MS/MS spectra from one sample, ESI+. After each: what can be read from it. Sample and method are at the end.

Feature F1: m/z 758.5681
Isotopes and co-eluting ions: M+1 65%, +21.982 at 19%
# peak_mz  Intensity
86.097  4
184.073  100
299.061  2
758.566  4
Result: phosphatidylcholine; PC 34:2; C42H80NO8P; [M+H]+. Sum composition; the individual chains are not resolved. Observed at 725 s. Collision energy 25.
Annotated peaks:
- 184.073 = C5H15NO4P+
- 758.566 = C42H81NO8P+ precursor

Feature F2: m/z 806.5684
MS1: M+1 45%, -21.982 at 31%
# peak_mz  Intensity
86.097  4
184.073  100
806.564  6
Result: [M+H]+ of PC 38:6, C46H80NO8P. Estimated probability 0.96. Observed at 725 s. Collision energy 25.
Annotated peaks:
- 86.097 = C5H12N+
- 184.073 = C5H15NO4P+
- 806.564 = C46H81NO8P+ precursor

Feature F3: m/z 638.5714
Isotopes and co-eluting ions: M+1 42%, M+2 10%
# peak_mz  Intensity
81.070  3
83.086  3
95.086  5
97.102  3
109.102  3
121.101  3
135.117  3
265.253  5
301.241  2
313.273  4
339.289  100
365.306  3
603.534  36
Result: [M+NH4]+ of DG 18:1_18:1, C39H72O5 (rule-based lipid annotation). Chain lengths come from the fragments; sn-positions and double-bond positions are open. Observed at 726 s. Collision energy 25.
Annotated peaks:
- 95.086 = C7H11+
- 265.253 = C18H33O+
- 339.289 = C21H39O3+
- 603.534 = C39H71O4+

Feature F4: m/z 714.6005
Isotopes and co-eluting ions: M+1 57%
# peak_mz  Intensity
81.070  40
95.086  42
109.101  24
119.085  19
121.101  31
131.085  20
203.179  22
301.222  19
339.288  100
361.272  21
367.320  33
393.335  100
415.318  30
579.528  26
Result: diacylglycerol; DG 42:6; C45H76O5; [M+NH4]+. Only the total of carbons and double bonds is known. Observed at 726 s. Collision energy 25.
Annotated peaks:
- 81.070 = C6H9+
- 95.086 = C7H11+
- 109.101 = C8H13+
- 119.085 = C9H11+
- 121.101 = C9H13+
- 131.085 = C10H11+
- 367.320 = C23H43O3+

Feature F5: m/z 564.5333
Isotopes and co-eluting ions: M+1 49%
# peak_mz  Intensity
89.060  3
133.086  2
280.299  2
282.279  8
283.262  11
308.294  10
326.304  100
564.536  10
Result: Not annotated. Observed at 727 s. Collision energy 25.

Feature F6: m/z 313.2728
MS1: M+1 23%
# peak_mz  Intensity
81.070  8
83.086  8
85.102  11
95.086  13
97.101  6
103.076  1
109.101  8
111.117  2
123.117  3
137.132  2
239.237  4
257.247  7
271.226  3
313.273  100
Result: The ion is C19H37O3+. May be an in-source fragment. Estimated probability 1.00. Observed at 727 s. Collision energy 25.
Annotated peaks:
- 81.070 = C6H9+
- 83.086 = C6H11+
- 85.102 = C6H13+
- 95.086 = C7H11+
- 97.101 = C7H13+
- 103.076 = C5H11O2+
- 109.101 = C8H13+
- 111.117 = C8H15+
- 123.117 = C9H15+
- 137.132 = C10H17+
- 239.237 = C16H31O+
- 257.247 = C16H33O2+
- 313.273 = C19H37O3+ precursor

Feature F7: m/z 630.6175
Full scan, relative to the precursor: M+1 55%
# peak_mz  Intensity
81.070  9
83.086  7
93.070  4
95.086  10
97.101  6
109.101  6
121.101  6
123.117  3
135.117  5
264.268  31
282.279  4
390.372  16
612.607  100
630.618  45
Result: The ion is C42H80NO2+. Estimated probability 0.99. Observed at 728 s. Collision energy 25.
Annotated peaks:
- 81.070 = C6H9+
- 83.086 = C6H11+
- 95.086 = C7H11+
- 97.101 = C7H13+
- 109.101 = C8H13+
- 121.101 = C9H13+
- 135.117 = C10H15+
- 264.268 = C18H34N+
- 282.279 = C18H36NO+
- 390.372 = C26H48NO+
- 612.607 = C42H78NO+
- 630.618 = C42H80NO2+ precursor

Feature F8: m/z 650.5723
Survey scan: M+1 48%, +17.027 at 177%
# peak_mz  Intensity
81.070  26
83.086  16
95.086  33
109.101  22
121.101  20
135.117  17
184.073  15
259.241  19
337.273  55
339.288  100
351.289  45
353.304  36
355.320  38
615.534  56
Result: [M+NH4]+ of DG 37:3, C40H72O5 (rule-based lipid annotation). Observed at 728 s. Collision energy 25.
Annotated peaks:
- 81.070 = C6H9+
- 83.086 = C6H11+
- 95.086 = C7H11+
- 109.101 = C8H13+
- 121.101 = C9H13+
- 135.117 = C10H15+
- 259.241 = C19H31+
- 351.289 = C22H39O3+
- 615.534 = C40H71O4+

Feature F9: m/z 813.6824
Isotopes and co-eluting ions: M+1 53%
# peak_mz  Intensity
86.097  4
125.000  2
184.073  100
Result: C47H94N2O6P+; most likely C47H93N2O6P as [M+H]+. No structure assigned. Estimated probability 0.99. Observed at 728 s. Collision energy 25.
Annotated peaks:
- 86.097 = C5H12N+
- 184.073 = C5H15NO4P+

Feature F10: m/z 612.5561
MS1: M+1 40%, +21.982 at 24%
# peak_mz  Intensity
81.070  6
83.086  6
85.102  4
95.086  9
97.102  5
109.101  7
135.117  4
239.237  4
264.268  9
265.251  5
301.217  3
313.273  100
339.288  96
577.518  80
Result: DG 16:0_18:1, C37H70O5, [M+NH4]+; diacylglycerol by its class-specific fragments. Observed at 729 s. Collision energy 25.
Annotated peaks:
- 81.070 = C6H9+
- 83.086 = C6H11+
- 85.102 = C6H13+
- 95.086 = C7H11+
- 97.102 = C7H13+
- 109.101 = C8H13+
- 135.117 = C10H15+
- 577.518 = C37H69O4+

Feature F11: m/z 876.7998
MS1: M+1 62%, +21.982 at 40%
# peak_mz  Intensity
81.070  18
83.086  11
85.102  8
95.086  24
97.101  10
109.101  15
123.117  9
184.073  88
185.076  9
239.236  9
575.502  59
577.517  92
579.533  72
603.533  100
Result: triacylglycerol; TG 52:2; C55H102O6; [M+NH4]+. Observed at 729 s. Collision energy 25.
Annotated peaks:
- 81.070 = C6H9+
- 83.086 = C6H11+
- 85.102 = C6H13+
- 95.086 = C7H11+
- 97.101 = C7H13+
- 109.101 = C8H13+
- 123.117 = C9H15+
- 575.502 = C37H67O4+
- 603.533 = C39H71O4+

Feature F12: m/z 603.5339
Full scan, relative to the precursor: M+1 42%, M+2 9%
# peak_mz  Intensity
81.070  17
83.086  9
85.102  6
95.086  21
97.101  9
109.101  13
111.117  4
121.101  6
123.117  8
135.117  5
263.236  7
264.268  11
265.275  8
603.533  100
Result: The ion is C39H71O4+. Likely class: Glycerolipids. Estimated probability 0.99. Observed at 730 s. Collision energy 25.
Annotated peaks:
- 81.070 = C6H9+
- 83.086 = C6H11+
- 85.102 = C6H13+
- 95.086 = C7H11+
- 97.101 = C7H13+
- 109.101 = C8H13+
- 111.117 = C8H15+
- 121.101 = C9H13+
- 123.117 = C9H15+
- 135.117 = C10H15+
- 603.533 = C39H71O4+ precursor

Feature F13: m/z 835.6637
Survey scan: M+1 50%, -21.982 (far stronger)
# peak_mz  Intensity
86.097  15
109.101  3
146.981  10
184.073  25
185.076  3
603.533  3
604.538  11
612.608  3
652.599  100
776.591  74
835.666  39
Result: [M+Na]+ of SM 42:2;O2, C47H93N2O6P. Estimated probability 0.94. Observed at 730 s. Collision energy 25.
Annotated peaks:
- 86.097 = C5H12N+
- 652.599 = C42H79NNaO2+
- 776.591 = C44H84NNaO6P+
- 835.666 = C47H93N2NaO6P+ precursor

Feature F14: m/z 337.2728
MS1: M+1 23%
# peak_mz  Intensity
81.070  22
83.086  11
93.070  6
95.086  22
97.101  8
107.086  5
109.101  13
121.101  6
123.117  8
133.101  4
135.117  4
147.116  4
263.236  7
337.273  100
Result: The ion is C21H37O3+. May be an in-source fragment. Estimated probability 1.00. Observed at 731 s. Collision energy 25.
Annotated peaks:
- 81.070 = C6H9+
- 83.086 = C6H11+
- 93.070 = C7H9+
- 95.086 = C7H11+
- 97.101 = C7H13+
- 107.086 = C8H11+
- 109.101 = C8H13+
- 121.101 = C9H13+
- 123.117 = C9H15+
- 133.101 = C10H13+
- 135.117 = C10H15+
- 147.116 = C11H15+
- 337.273 = C21H37O3+ precursor

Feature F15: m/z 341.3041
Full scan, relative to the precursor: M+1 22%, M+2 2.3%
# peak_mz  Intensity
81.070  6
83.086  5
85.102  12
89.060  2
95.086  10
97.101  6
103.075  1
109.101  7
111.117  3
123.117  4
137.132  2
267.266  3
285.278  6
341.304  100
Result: The ion is C21H41O3+. Likely class: Glycerolipids. Estimated probability 1.00. Observed at 731 s. Collision energy 25.
Annotated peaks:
- 81.070 = C6H9+
- 83.086 = C6H11+
- 85.102 = C6H13+
- 95.086 = C7H11+
- 97.101 = C7H13+
- 103.075 = C5H11O2+
- 109.101 = C8H13+
- 111.117 = C8H15+
- 123.117 = C9H15+
- 137.132 = C10H17+
- 285.278 = C18H37O2+
- 341.304 = C21H41O3+ precursor

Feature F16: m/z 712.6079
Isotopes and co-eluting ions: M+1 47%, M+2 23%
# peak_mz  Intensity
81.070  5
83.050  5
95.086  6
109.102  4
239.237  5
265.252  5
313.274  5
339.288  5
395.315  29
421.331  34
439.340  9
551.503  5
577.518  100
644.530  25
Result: Unassigned. Observed at 731 s. Collision energy 25.

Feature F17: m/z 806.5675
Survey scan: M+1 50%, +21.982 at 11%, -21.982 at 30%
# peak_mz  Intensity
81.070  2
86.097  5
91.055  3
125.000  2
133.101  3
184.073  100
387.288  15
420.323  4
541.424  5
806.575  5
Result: PC 38:6, C46H80NO8P, [M+H]+; phosphatidylcholine by its class-specific fragments. Observed at 732 s. Collision energy 25.
Annotated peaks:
- 86.097 = C5H12N+
- 184.073 = C5H15NO4P+
- 420.323 = C22H47NO4P+
- 806.575 = C46H81NO8P+ precursor

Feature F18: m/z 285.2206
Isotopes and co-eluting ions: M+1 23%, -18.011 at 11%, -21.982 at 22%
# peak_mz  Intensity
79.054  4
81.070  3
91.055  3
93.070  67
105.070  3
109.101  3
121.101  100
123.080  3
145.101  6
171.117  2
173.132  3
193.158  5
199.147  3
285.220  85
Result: Unknown. Observed at 733 s. Collision energy 25.

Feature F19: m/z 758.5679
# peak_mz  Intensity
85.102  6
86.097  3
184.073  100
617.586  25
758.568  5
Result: C42H81NO8P+; most likely C42H80NO8P as [M+H]+. No structure assigned. Likely class: Glycerophospholipids. Estimated probability 0.98. Observed at 735 s. Collision energy 25.
Annotated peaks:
- 85.102 = C6H13+
- 184.073 = C5H15NO4P+
- 617.586 = C41H77O3+
- 758.568 = C42H81NO8P+ precursor

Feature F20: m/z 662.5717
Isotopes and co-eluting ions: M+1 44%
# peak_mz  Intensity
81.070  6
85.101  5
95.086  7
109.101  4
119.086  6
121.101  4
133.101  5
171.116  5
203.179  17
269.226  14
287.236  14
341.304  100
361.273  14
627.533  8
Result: DG 18:0_20:4, C41H72O5, [M+NH4]+; diacylglycerol by its class-specific fragments. Chain lengths come from the fragments; sn-positions and double-bond positions are open. Observed at 735 s. Collision energy 25.
Annotated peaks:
- 81.070 = C6H9+
- 85.101 = C6H13+
- 95.086 = C7H11+
- 109.101 = C8H13+
- 119.086 = C9H11+
- 121.101 = C9H13+
- 133.101 = C10H13+
- 203.179 = C15H23+
- 269.226 = C20H29+
- 361.273 = C23H37O3+

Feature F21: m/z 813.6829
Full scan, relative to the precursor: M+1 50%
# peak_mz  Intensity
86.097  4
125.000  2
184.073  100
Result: C47H94N2O6P+; most likely C47H93N2O6P as [M+H]+. No structure assigned. Likely class: Sphingolipids. Estimated probability 0.99. Observed at 735 s. Collision energy 25.
Annotated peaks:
- 184.073 = C5H15NO4P+

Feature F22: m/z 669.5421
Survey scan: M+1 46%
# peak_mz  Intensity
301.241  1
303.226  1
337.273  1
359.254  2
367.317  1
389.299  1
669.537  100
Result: Not annotated. Observed at 735 s. Collision energy 25.

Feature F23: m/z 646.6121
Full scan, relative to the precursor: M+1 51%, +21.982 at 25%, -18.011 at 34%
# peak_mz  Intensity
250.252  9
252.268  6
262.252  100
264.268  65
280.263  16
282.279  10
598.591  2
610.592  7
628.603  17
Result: ceramide; Cer 42:3;O2; C42H79NO3; [M+H]+. Sum composition; the individual chains are not resolved. Observed at 736 s. Collision energy 25.
Annotated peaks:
- 250.252 = C17H32N+
- 262.252 = C18H32N+
- 282.279 = C18H36NO+
- 610.592 = C42H76NO+
- 628.603 = C42H78NO2+

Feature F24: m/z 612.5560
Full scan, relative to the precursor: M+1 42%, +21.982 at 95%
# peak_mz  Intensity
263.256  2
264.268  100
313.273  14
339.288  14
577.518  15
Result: The ion is C37H74NO5+. Likely class: Glycerolipids. Estimated probability 1.00. Observed at 736 s. Collision energy 25.
Annotated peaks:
- 264.268 = C18H34N+

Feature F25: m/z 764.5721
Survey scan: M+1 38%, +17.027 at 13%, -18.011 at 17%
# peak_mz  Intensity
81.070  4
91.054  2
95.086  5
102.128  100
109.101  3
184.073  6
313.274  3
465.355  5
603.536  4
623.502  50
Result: No annotation. Observed at 736 s. Collision energy 25.

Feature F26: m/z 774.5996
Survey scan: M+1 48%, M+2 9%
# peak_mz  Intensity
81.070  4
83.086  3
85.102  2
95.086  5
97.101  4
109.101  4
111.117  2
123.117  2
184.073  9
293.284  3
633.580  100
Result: The ion is C43H85NO8P+. Likely class: Glycerophospholipids. Estimated probability 1.00. Observed at 737 s. Collision energy 25.
Annotated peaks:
- 81.070 = C6H9+
- 95.086 = C7H11+
- 184.073 = C5H15NO4P+
- 633.580 = C41H77O4+

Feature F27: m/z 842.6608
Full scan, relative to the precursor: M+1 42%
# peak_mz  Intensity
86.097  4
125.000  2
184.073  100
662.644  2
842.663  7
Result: C48H93NO8P+; most likely C48H92NO8P as [M+H]+. No structure assigned. Estimated probability 1.00. Observed at 737 s. Collision energy 25.
Annotated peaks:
- 184.073 = C5H15NO4P+
- 842.663 = C48H93NO8P+ precursor

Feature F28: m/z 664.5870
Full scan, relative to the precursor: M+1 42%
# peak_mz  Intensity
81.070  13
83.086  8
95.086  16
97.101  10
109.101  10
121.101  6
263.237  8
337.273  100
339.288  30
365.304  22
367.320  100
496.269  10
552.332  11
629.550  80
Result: Fragments are those of a diacylglycerol. Mass fits DG 18:2_20:1, C41H74O5, as [M+NH4]+. Observed at 738 s. Collision energy 25.
Annotated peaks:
- 81.070 = C6H9+
- 83.086 = C6H11+
- 95.086 = C7H11+
- 97.101 = C7H13+
- 109.101 = C8H13+
- 121.101 = C9H13+
- 263.237 = C18H31O+
- 367.320 = C23H43O3+
- 629.550 = C41H73O4+

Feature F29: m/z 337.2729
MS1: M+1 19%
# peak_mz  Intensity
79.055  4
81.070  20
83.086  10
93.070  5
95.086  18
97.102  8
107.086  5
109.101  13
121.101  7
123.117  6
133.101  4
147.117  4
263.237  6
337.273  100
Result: The ion is C21H37O3+. Estimated probability 1.00. Observed at 738 s. Collision energy 25.
Annotated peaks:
- 79.055 = C6H7+
- 81.070 = C6H9+
- 83.086 = C6H11+
- 93.070 = C7H9+
- 95.086 = C7H11+
- 97.102 = C7H13+
- 107.086 = C8H11+
- 109.101 = C8H13+
- 121.101 = C9H13+
- 123.117 = C9H15+
- 133.101 = C10H13+
- 147.117 = C11H15+
- 263.237 = C18H31O+
- 337.273 = C21H37O3+ precursor

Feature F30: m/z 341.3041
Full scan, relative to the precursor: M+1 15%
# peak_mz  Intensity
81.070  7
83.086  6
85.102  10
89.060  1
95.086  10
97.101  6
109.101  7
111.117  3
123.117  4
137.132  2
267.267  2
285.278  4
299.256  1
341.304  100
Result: The ion is C21H41O3+. Likely class: Glycerolipids. May be an in-source fragment. Estimated probability 1.00. Observed at 738 s. Collision energy 25.
Annotated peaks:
- 81.070 = C6H9+
- 83.086 = C6H11+
- 85.102 = C6H13+
- 95.086 = C7H11+
- 97.101 = C7H13+
- 109.101 = C8H13+
- 111.117 = C8H15+
- 123.117 = C9H15+
- 137.132 = C10H17+
- 341.304 = C21H41O3+ precursor

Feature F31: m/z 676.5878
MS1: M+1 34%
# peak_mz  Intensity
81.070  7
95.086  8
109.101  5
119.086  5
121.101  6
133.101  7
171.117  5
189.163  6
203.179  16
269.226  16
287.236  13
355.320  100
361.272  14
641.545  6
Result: C42H78NO5+; most likely C42H74O5 as [M+NH4]+. No structure assigned. Estimated probability 0.99. Observed at 740 s. Collision energy 25.
Annotated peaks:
- 81.070 = C6H9+
- 95.086 = C7H11+
- 109.101 = C8H13+
- 119.086 = C9H11+
- 121.101 = C9H13+
- 133.101 = C10H13+
- 171.117 = C13H15+
- 189.163 = C14H21+
- 355.320 = C22H43O3+

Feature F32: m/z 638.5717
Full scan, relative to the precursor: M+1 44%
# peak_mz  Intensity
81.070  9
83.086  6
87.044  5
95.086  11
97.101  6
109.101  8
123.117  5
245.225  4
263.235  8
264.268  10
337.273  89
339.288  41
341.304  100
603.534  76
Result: DG 36:2, C39H72O5, [M+NH4]+; diacylglycerol by its class-specific fragments. Only the total of carbons and double bonds is known. Observed at 740 s. Collision energy 25.
Annotated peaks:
- 81.070 = C6H9+
- 83.086 = C6H11+
- 87.044 = C4H7O2+
- 95.086 = C7H11+
- 97.101 = C7H13+
- 109.101 = C8H13+
- 123.117 = C9H15+
- 264.268 = C18H34N+
- 603.534 = C39H71O4+

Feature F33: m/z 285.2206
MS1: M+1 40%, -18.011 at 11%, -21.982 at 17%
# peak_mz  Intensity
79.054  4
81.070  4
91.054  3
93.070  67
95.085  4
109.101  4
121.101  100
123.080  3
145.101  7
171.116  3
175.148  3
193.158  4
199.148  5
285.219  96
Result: Not annotated. Observed at 740 s. Collision energy 25.

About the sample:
Organism or sample type: Mus musculus
MS platform: Thermo Q Exactive Plus Orbitrap
This injection: method: positive mode, reversed phase C18; treatment: 24 h fasting then N-acetylcysteine; genotype: wild type; material: liver; time: 3 h NAC; chromatography: Reversed phase; ACQUITY UPLC CSH C18 (100 x 2.1mm,1.7um)
Dataset: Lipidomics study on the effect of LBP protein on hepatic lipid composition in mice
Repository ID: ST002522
